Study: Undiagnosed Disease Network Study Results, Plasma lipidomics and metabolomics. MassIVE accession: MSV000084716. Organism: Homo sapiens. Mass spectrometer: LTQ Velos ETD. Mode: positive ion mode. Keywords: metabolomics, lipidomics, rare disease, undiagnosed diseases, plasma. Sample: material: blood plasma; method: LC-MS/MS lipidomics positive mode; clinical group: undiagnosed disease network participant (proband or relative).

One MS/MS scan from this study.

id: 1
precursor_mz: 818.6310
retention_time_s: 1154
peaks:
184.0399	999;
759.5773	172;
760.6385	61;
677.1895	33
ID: No confident match or formula.
